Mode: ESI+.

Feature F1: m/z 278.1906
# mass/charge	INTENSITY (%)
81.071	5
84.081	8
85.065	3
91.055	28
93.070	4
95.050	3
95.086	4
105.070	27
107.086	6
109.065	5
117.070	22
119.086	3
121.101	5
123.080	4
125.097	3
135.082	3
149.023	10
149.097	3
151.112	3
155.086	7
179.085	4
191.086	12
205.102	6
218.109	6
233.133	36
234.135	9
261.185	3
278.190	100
The ion is C20H24N+. Likely class: Dibenzocycloheptenes. Estimated probability 1.00. RT = 240 s.
Peak assignments: 81.071 C6H9+ (C14H15N lost); 84.081 C5H10N+ (C15H14 lost); 91.055 C7H7+ (C13H17N lost); 93.070 C7H9+ (C13H15N lost); 95.086 C7H11+ (C13H13N lost); 105.070 C8H9+ (C12H15N lost); 107.086 C8H11+ (C12H13N lost); 117.070 C9H9+ (C11H15N lost); 119.086 C9H11+ (C11H13N lost); 121.101 C9H13+ (C11H11N lost); 155.086 C12H11+ (C8H13N lost); 179.085 C14H11+ (C6H13N lost); 191.086 C15H11+ (C5H13N lost); 205.102 C16H13+ (C4H11N lost); 218.109 C17H14+•; 233.133 C18H17+ (C2H7N lost); 278.190 precursor

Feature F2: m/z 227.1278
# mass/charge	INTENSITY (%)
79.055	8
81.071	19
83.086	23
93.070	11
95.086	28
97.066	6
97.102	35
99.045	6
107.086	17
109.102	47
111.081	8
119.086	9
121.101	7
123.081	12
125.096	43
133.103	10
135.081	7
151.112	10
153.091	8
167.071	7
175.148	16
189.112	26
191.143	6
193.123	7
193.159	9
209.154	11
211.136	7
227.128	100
The ion is C12H19O4+. Possibly formed in the source. Estimated probability 0.99. RT = 244 s.
Peak assignments: 79.055 C6H7+ (C6H12O4 lost); 81.071 C6H9+ (C6H10O4 lost); 83.086 C6H11+ (C6H8O4 lost); 93.070 C7H9+ (C5H10O4 lost); 95.086 C7H11+ (C5H8O4 lost); 97.102 C7H13+ (C5H6O4 lost); 99.045 C5H7O2+ (C7H12O2 lost); 107.086 C8H11+ (C4H8O4 lost); 109.102 C8H13+ (C4H6O4 lost); 111.081 C7H11O+ (C5H8O3 lost); 119.086 C9H11+ (C3H8O4 lost); 121.101 C9H13+ (C3H6O4 lost); 123.081 C8H11O+ (C4H8O3 lost); 125.096 C8H13O+ (C4H6O3 lost); 135.081 C9H11O+ (C3H8O3 lost); 151.112 C10H15O+ (C2H4O3 lost); 153.091 C9H13O2+ (C3H6O2 lost); 167.071 C9H11O3+ (C3H8O lost); 189.112 C9H17O4+ (C3H2 lost); 227.128 precursor

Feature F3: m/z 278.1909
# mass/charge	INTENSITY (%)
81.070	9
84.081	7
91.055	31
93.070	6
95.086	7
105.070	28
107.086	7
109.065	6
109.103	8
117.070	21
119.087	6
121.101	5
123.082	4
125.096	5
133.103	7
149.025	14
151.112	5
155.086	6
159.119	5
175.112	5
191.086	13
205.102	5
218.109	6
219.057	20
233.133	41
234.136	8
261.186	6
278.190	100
The ion is C20H24N+. Estimated probability 1.00. RT = 250 s.
Peak assignments: 81.070 C6H9+ (C14H15N lost); 84.081 C5H10N+ (C15H14 lost); 91.055 C7H7+ (C13H17N lost); 93.070 C7H9+ (C13H15N lost); 95.086 C7H11+ (C13H13N lost); 105.070 C8H9+ (C12H15N lost); 107.086 C8H11+ (C12H13N lost); 117.070 C9H9+ (C11H15N lost); 121.101 C9H13+ (C11H11N lost); 155.086 C12H11+ (C8H13N lost); 191.086 C15H11+ (C5H13N lost); 205.102 C16H13+ (C4H11N lost); 218.109 C17H14+•; 233.133 C18H17+ (C2H7N lost); 278.190 precursor

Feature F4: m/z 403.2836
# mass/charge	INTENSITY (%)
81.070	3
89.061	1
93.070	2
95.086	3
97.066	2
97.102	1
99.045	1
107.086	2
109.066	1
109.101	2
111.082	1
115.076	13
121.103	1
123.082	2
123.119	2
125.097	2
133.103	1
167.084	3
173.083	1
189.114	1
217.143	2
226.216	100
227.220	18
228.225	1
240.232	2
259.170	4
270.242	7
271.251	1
No annotation. RT = 251 s

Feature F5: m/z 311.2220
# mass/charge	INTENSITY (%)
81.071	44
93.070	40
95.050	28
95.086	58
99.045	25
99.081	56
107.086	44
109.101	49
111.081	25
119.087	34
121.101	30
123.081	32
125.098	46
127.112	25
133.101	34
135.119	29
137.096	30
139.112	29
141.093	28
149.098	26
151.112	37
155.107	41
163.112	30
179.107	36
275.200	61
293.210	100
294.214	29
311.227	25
The ion is C18H31O4+. Estimated probability 1.00. RT = 253 s.
Peak assignments: 93.070 C7H9+; 95.050 C6H7O+; 95.086 C7H11+; 99.045 C5H7O2+; 99.081 C6H11O+; 107.086 C8H11+; 109.101 C8H13+; 111.081 C7H11O+; 121.101 C9H13+ (C9H18O4 lost); 123.081 C8H11O+ (C10H20O3 lost); 127.112 C8H15O+ (C10H16O3 lost); 137.096 C9H13O+ (C9H18O3 lost); 139.112 C9H15O+ (C9H16O3 lost); 151.112 C10H15O+ (C8H16O3 lost); 155.107 C9H15O2+ (C9H16O2 lost); 163.112 C11H15O+ (C7H16O3 lost); 179.107 C11H15O2+ (C7H16O2 lost); 275.200 C18H27O2+ (2 H2O lost); 293.210 C18H29O3+ (H2O lost)

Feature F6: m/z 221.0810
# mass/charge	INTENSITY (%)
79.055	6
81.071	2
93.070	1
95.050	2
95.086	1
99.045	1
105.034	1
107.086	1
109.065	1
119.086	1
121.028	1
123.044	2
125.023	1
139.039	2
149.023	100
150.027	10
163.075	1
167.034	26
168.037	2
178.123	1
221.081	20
The ion is C12H13O4+. Estimated probability 0.99. RT = 255 s.
Peak assignments: 79.055 C6H7+ (C6H6O4 lost); 149.023 C8H5O3+ (C4H8O lost); 167.034 C8H7O4+ (C4H6 lost); 221.081 precursor

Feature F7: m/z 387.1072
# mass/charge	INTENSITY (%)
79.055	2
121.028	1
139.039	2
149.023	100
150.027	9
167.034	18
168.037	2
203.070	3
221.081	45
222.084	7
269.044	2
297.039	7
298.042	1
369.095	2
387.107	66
The ion is C20H19O8+. Another ion of the same compound would help confirm this. Estimated probability 0.94. RT = 256 s.
Peak assignments: 149.023 C8H5O3+; 167.034 C8H7O4+; 221.081 C12H13O4+ (C8H6O4 lost); 297.039 C16H9O6+ (C4H10O2 lost); 387.107 precursor

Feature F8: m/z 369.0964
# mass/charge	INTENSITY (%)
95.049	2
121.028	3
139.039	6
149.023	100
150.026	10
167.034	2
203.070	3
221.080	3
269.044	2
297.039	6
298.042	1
The ion is best explained as C20H17O7+. RT = 257 s.
Peak assignments: 139.039 C7H7O3+; 149.023 C8H5O3+; 297.039 C16H9O6+ (C4H8O lost)

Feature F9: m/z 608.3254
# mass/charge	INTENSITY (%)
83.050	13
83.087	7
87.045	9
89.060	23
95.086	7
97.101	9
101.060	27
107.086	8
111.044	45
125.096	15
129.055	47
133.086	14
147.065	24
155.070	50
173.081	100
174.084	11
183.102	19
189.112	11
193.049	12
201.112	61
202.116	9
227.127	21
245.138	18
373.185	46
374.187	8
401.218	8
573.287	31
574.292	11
Likely formula C28H46O13 ([M+NH4]+, ion C28H50NO13+). Likely class: Carboxylic acids and derivatives. Estimated probability 0.94. RT = 266 s.
Peak assignments: 83.050 C5H7O+; 87.045 C4H7O2+; 89.060 C4H9O2+; 95.086 C7H11+; 97.101 C7H13+; 101.060 C5H9O2+; 107.086 C8H11+; 111.044 C6H7O2+; 125.096 C8H13O+; 129.055 C6H9O3+; 147.065 C6H11O4+; 155.070 C8H11O3+; 173.081 C8H13O4+; 183.102 C10H15O3+; 189.112 C9H17O4+; 193.049 C10H9O4+; 201.112 C10H17O4+; 227.127 C12H19O4+; 245.138 C12H21O5+; 373.185 C18H29O8+; 401.218 C20H33O8+
Ranked candidates for C28H46O13 [M+NH4]+: O=C(O)CCCCC(=O)OCCCCOC(=O)CCCCC(=O)OCCCCOC(=O)CCCCC(=O)OCCO (in silico) 0.19; not listed 0.81

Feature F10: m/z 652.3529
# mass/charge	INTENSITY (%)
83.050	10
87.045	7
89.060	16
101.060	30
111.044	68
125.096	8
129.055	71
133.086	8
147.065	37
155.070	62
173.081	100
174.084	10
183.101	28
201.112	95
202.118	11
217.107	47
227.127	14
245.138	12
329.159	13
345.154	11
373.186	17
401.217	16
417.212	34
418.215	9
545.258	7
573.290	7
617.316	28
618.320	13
Likely formula C30H50O14 ([M+NH4]+, ion C30H54NO14+). Likely class: Carboxylic acids and derivatives. Estimated probability 0.90. RT = 267 s.
Peak assignments: 83.050 C5H7O+; 87.045 C4H7O2+; 89.060 C4H9O2+; 101.060 C5H9O2+; 111.044 C6H7O2+; 125.096 C8H13O+; 129.055 C6H9O3+; 147.065 C6H11O4+; 155.070 C8H11O3+; 173.081 C8H13O4+; 183.101 C10H15O3+; 201.112 C10H17O4+; 217.107 C10H17O5+; 227.127 C12H19O4+; 245.138 C12H21O5+; 329.159 C16H25O7+; 345.154 C16H25O8+; 373.186 C18H29O8+; 401.217 C20H33O8+; 417.212 C20H33O9+; 573.290 C28H45O12+ (C2H9NO2 lost); 617.316 C30H49O13+ (H2O + NH3 lost)

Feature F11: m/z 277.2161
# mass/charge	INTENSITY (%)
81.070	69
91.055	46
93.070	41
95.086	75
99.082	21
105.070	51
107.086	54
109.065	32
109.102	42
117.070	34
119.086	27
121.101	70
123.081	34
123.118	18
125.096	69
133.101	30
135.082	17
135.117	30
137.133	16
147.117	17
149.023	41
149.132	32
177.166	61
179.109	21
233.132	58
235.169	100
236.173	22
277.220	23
The ion is C18H29O2+. Estimated probability 1.00. RT = 271 s.
Peak assignments: 81.070 C6H9+ (C12H20O2 lost); 91.055 C7H7+ (C11H22O2 lost); 93.070 C7H9+ (C11H20O2 lost); 95.086 C7H11+ (C11H18O2 lost); 105.070 C8H9+ (C10H20O2 lost); 107.086 C8H11+ (C10H18O2 lost); 109.065 C7H9O+ (C11H20O lost); 109.102 C8H13+ (C10H16O2 lost); 117.070 C9H9+ (C9H20O2 lost); 119.086 C9H11+ (C9H18O2 lost); 121.101 C9H13+ (C9H16O2 lost); 123.081 C8H11O+ (C10H18O lost); 125.096 C8H13O+ (C10H16O lost); 135.117 C10H15+ (C8H14O2 lost); 137.133 C10H17+ (C8H12O2 lost); 147.117 C11H15+ (C7H14O2 lost); 149.132 C11H17+ (C7H12O2 lost); 235.169 C15H23O2+ (C3H6 lost); 277.220 precursor

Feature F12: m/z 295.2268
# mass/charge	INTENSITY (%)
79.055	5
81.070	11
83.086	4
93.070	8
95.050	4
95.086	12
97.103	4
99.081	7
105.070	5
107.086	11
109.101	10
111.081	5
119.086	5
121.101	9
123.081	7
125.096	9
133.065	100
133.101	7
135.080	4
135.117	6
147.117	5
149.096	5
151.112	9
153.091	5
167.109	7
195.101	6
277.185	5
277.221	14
Likely formula C18H30O3 ([M+H]+, ion C18H31O3+). Estimated probability 0.92. RT = 290 s.
Peak assignments: 79.055 C6H7+; 81.070 C6H9+; 83.086 C6H11+; 93.070 C7H9+; 95.050 C6H7O+; 95.086 C7H11+; 99.081 C6H11O+ (C12H20O2 lost); 105.070 C8H9+ (C10H22O3 lost); 107.086 C8H11+ (C10H20O3 lost); 109.101 C8H13+ (C10H18O3 lost); 111.081 C7H11O+ (C11H20O2 lost); 119.086 C9H11+ (C9H20O3 lost); 121.101 C9H13+ (C9H18O3 lost); 123.081 C8H11O+ (C10H20O2 lost); 125.096 C8H13O+ (C10H18O2 lost); 133.065 C9H9O+ (C9H22O2 lost); 135.080 C9H11O+ (C9H20O2 lost); 135.117 C10H15+ (C8H16O3 lost); 147.117 C11H15+ (C7H16O3 lost); 149.096 C10H13O+ (C8H18O2 lost); 151.112 C10H15O+ (C8H16O2 lost); 153.091 C9H13O2+ (C9H18O lost); 195.101 C11H15O3+ (C7H16 lost)

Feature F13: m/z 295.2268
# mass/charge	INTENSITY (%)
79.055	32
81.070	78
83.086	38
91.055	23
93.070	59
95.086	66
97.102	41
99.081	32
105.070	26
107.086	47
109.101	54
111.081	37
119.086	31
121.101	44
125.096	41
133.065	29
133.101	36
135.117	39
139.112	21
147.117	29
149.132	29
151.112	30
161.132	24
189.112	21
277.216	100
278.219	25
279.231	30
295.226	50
The ion is C18H31O3+. Estimated probability 1.00. RT = 296 s.
Peak assignments: 79.055 C6H7+; 81.070 C6H9+; 83.086 C6H11+; 91.055 C7H7+; 93.070 C7H9+; 95.086 C7H11+; 97.102 C7H13+ (C11H18O3 lost); 99.081 C6H11O+ (C12H20O2 lost); 105.070 C8H9+ (C10H22O3 lost); 107.086 C8H11+ (C10H20O3 lost); 109.101 C8H13+ (C10H18O3 lost); 111.081 C7H11O+ (C11H20O2 lost); 119.086 C9H11+ (C9H20O3 lost); 121.101 C9H13+ (C9H18O3 lost); 125.096 C8H13O+ (C10H18O2 lost); 133.065 C9H9O+ (C9H22O2 lost); 135.117 C10H15+ (C8H16O3 lost); 139.112 C9H15O+ (C9H16O2 lost); 147.117 C11H15+ (C7H16O3 lost); 149.132 C11H17+ (C7H14O3 lost); 151.112 C10H15O+ (C8H16O2 lost); 161.132 C12H17+ (C6H14O3 lost); 277.216 C18H29O2+ (H2O lost); 295.226 precursor

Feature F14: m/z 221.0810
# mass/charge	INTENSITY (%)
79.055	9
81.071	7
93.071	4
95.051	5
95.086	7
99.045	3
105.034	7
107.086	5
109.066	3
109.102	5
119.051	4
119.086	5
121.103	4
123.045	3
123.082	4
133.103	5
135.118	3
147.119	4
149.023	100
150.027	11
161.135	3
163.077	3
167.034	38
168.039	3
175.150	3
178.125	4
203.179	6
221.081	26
The ion is C12H13O4+. Estimated probability 0.99. RT = 301 s.
Peak assignments: 79.055 C6H7+ (C6H6O4 lost); 81.071 C6H9+ (C6H4O4 lost); 105.034 C7H5O+ (C5H8O3 lost); 107.086 C8H11+ (C4H2O4 lost); 119.086 C9H11+ (C3H2O4 lost); 149.023 C8H5O3+ (C4H8O lost); 167.034 C8H7O4+ (C4H6 lost); 221.081 precursor

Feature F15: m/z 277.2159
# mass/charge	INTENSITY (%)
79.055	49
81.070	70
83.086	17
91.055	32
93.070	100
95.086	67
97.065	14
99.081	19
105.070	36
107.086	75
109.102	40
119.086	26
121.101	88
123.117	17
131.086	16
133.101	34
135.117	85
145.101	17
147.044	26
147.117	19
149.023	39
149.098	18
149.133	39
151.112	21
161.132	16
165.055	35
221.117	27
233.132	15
No confident match or formula. RT = 307 s

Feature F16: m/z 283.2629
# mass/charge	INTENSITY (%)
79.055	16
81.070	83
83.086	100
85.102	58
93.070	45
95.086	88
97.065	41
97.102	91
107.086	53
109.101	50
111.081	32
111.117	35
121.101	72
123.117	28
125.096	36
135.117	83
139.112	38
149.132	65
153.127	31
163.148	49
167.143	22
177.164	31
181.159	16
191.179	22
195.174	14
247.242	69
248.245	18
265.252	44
The ion is C18H35O2+. Estimated probability 1.00. RT = 329 s.
Peak assignments: 79.055 C6H7+; 81.070 C6H9+; 83.086 C6H11+; 85.102 C6H13+ (C12H22O2 lost); 93.070 C7H9+ (C11H26O2 lost); 95.086 C7H11+ (C11H24O2 lost); 97.065 C6H9O+ (C12H26O lost); 97.102 C7H13+ (C11H22O2 lost); 107.086 C8H11+ (C10H24O2 lost); 109.101 C8H13+ (C10H22O2 lost); 111.081 C7H11O+ (C11H24O lost); 111.117 C8H15+ (C10H20O2 lost); 121.101 C9H13+ (C9H22O2 lost); 123.117 C9H15+ (C9H20O2 lost); 125.096 C8H13O+ (C10H22O lost); 135.117 C10H15+ (C8H20O2 lost); 139.112 C9H15O+ (C9H20O lost); 149.132 C11H17+ (C7H18O2 lost); 153.127 C10H17O+ (C8H18O lost); 167.143 C11H19O+ (C7H16O lost); 181.159 C12H21O+ (C6H14O lost); 195.174 C13H23O+ (C5H12O lost); 247.242 C18H31+ (2 H2O lost); 265.252 C18H33O+ (H2O lost)

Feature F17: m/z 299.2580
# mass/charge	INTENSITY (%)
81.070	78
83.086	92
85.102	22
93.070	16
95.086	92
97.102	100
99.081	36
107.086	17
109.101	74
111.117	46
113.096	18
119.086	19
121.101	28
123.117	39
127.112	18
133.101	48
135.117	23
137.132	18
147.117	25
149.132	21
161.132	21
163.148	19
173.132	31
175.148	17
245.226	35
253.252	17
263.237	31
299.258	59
The ion is C18H35O3+. Estimated probability 1.00. RT = 330 s.
Peak assignments: 81.070 C6H9+; 83.086 C6H11+; 85.102 C6H13+; 93.070 C7H9+; 95.086 C7H11+; 97.102 C7H13+; 99.081 C6H11O+; 107.086 C8H11+ (C10H24O3 lost); 109.101 C8H13+ (C10H22O3 lost); 111.117 C8H15+ (C10H20O3 lost); 113.096 C7H13O+ (C11H22O2 lost); 119.086 C9H11+ (C9H24O3 lost); 121.101 C9H13+ (C9H22O3 lost); 123.117 C9H15+ (C9H20O3 lost); 127.112 C8H15O+ (C10H20O2 lost); 135.117 C10H15+ (C8H20O3 lost); 137.132 C10H17+ (C8H18O3 lost); 147.117 C11H15+ (C7H20O3 lost); 149.132 C11H17+ (C7H18O3 lost); 161.132 C12H17+ (C6H18O3 lost); 163.148 C12H19+ (C6H16O3 lost); 245.226 C18H29+ (3 H2O lost); 253.252 C17H33O+ (CH2O2 lost); 263.237 C18H31O+ (2 H2O lost); 299.258 precursor

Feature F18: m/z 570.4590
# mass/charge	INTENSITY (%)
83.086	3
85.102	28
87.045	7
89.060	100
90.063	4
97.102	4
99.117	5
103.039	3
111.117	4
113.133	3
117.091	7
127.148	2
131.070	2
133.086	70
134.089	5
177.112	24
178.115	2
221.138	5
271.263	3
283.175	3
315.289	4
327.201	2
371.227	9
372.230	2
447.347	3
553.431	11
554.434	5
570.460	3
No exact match. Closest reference: Polidocanol, CCCCCCCCCCCCOCCOCCOCCOCCOCCOCCOCCOCCOCCO ([M+NH4]+ 600.4681), shifted by -30.0106 (-CH2O). Likely C29H60O9, observed as [M+NH4]+. The formula is firmer than the structure. RT = 330 s.
Peak assignments: 83.086 C6H11+; 85.102 C6H13+; 87.045 C4H7O2+; 89.060 C4H9O2+; 97.102 C7H13+; 99.117 C7H15+; 111.117 C8H15+; 113.133 C8H17+; 117.091 C6H13O2+; 127.148 C9H19+; 131.070 C6H11O3+; 177.112 C8H17O4+; 221.138 C10H21O5+; 271.263 C17H35O2+; 283.175 C12H27O7+; 327.201 C14H31O8+; 371.227 C16H35O9+ (C13H29N lost); 553.431 C29H61O9+ (NH3 lost); 570.460 precursor

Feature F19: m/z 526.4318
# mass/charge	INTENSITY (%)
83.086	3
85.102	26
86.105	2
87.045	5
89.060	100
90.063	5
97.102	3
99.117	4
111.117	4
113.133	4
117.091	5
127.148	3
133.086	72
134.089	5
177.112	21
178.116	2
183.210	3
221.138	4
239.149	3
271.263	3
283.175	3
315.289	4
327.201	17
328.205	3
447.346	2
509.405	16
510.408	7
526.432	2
Likely formula C27H56O8 ([M+NH4]+, ion C27H60NO8+). Likely class: Organooxygen compounds. Estimated probability 0.95. RT = 333 s.
Peak assignments: 85.102 C6H13+; 87.045 C4H7O2+; 99.117 C7H15+; 117.091 C6H13O2+; 327.201 C14H31O8+ (C13H29N lost); 509.405 C27H57O8+ (NH3 lost); 526.432 precursor
Ranked candidates for C27H56O8 [M+NH4]+: CCCCCCCCCCCCCOCCOCCOCCOCCOCCOCCOCCO 0.19; CCCCCCCCCCCC(C)OCCOCCOCCOCCOCCOCCOCCO (in silico) 0.10; not listed 0.71

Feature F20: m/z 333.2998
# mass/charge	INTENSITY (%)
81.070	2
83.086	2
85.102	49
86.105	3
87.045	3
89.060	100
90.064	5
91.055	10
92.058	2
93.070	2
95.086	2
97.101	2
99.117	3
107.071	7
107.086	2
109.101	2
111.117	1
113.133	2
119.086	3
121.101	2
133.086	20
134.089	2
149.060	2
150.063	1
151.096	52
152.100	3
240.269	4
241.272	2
The ion is C19H41O4+. Likely class: Organooxygen compounds. Estimated probability 1.00. RT = 334 s.
Peak assignments: 85.102 C6H13+; 91.055 C7H7+; 107.071 C4H11O3+; 151.096 C6H15O4+ (C13H26 lost)

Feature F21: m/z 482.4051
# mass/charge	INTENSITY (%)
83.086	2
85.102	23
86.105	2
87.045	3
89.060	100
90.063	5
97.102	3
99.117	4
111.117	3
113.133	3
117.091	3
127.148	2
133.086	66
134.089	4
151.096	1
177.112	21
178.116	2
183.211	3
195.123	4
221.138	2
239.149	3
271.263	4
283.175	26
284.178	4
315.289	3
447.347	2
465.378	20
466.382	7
Likely formula C25H52O7 ([M+NH4]+, ion C25H56NO7+). Likely class: Organooxygen compounds. Estimated probability 0.99. RT = 335 s.
Peak assignments: 85.102 C6H13+; 283.175 C12H27O7+ (C13H29N lost); 465.378 C25H53O7+ (NH3 lost)
Ranked candidates for C25H52O7 [M+NH4]+: CCCCCCCCCCCCCOCCOCCOCCOCCOCCOCCO 0.30; CC(C)CCCCCCCCCCOCCOCCOCCOCCOCCOCCO 0.09; not listed 0.61

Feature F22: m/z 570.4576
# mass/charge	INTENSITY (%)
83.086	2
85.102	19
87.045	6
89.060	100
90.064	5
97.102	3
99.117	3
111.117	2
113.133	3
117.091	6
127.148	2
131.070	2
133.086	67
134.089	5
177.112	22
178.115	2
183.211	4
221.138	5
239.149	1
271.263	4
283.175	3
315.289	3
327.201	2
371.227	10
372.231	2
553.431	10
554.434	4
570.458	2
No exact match. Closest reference: Polidocanol, CCCCCCCCCCCCOCCOCCOCCOCCOCCOCCOCCOCCOCCO ([M+NH4]+ 600.4681), shifted by -30.0106 (-CH2O). Likely C29H60O9, observed as [M+NH4]+. Treat the relationship as a lead only. RT = 336 s.
Peak assignments: 83.086 C6H11+; 85.102 C6H13+; 87.045 C4H7O2+; 89.060 C4H9O2+; 97.102 C7H13+; 99.117 C7H15+; 111.117 C8H15+; 113.133 C8H17+; 117.091 C6H13O2+; 127.148 C9H19+; 131.070 C6H11O3+; 177.112 C8H17O4+; 183.211 C13H27+; 221.138 C10H21O5+; 239.149 C10H23O6+; 271.263 C17H35O2+; 283.175 C12H27O7+; 327.201 C14H31O8+; 371.227 C16H35O9+ (C13H29N lost); 553.431 C29H61O9+ (NH3 lost); 570.458 precursor

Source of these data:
Listed for the study as a whole: Homo sapiens, environmental samples
Mass spectrometer: Orbitrap (Q-Exactive)
Study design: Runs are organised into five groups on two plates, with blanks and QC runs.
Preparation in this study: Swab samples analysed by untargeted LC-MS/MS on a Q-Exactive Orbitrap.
Sample metadata: material: swab
